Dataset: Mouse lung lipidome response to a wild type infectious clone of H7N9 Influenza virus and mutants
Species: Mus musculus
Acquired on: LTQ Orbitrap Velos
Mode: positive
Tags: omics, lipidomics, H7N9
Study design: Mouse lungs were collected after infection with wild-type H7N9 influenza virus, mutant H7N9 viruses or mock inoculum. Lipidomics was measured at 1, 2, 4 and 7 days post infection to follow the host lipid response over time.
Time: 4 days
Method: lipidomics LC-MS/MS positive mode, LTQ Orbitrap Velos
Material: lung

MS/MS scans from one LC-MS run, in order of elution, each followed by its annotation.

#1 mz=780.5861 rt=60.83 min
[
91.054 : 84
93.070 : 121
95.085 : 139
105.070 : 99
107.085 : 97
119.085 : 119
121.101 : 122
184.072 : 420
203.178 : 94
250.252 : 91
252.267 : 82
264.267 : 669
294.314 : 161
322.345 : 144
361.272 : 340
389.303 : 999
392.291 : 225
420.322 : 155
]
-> The ion is C45H83NO7P+. Class: Glycerophospholipids.

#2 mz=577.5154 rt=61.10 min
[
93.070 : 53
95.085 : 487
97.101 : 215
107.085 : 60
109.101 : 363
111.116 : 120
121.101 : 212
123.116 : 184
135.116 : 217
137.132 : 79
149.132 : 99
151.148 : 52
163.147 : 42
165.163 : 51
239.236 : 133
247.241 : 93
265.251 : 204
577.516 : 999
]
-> The ion is C37H69O4+.

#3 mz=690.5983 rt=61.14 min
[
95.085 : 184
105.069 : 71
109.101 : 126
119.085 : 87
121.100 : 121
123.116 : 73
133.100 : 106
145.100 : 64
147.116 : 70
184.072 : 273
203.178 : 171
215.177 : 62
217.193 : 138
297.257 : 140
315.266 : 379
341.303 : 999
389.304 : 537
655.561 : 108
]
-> DG 18:0_22:4, C43H76O5, [M+NH4]+; diacylglycerol by its class-specific fragments.

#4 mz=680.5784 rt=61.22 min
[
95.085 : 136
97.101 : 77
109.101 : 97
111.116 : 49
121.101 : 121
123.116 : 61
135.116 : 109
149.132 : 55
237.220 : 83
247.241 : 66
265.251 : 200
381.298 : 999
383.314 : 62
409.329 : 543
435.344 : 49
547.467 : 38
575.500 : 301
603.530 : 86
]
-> Level 3: TG 38:2 | C41H74O6 | [M+NH4]+.

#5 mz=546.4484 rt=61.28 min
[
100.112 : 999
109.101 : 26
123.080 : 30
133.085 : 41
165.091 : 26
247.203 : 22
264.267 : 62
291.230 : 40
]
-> Ion formula probably C34H60NO4+.

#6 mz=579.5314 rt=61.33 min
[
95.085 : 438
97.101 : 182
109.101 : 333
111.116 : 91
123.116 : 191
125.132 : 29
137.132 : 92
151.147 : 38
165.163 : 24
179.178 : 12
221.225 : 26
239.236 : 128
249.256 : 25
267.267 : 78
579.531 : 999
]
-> The ion is C37H71O4+.

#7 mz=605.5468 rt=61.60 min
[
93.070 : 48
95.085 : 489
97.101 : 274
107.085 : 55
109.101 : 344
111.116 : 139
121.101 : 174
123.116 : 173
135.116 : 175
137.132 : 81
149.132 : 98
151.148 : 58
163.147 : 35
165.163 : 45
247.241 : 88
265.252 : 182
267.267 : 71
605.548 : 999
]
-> Ion C39H73O4+, likely [M+H-H2O]+ of C39H74O5; structure open. Class: Glycerolipids.

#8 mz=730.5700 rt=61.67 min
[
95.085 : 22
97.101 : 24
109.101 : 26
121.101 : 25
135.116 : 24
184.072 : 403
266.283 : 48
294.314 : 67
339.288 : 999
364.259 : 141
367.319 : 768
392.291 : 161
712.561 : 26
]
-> The ion is C41H81NO7P+.

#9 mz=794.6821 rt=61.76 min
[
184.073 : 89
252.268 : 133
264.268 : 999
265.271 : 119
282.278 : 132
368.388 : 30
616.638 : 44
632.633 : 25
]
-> Ion C48H92NO7+, likely [M+H-H2O]+ of C48H93NO8; structure open.

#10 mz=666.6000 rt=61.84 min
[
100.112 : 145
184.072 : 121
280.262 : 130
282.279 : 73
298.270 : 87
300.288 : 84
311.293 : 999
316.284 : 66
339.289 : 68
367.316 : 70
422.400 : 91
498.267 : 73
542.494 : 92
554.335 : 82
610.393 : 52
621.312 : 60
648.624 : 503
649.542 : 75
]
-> Ion formula probably C41H80NO5+.

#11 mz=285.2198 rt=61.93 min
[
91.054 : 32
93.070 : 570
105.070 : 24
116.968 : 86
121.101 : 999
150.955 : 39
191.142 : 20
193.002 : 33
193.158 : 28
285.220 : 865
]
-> The ion is C20H29O+.

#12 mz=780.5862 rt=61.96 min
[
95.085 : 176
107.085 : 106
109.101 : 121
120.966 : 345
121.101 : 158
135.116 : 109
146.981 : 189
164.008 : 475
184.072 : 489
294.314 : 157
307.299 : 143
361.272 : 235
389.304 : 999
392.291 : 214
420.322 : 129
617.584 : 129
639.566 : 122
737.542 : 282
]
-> The ion is C45H83NO7P+. Class: Glycerophospholipids.
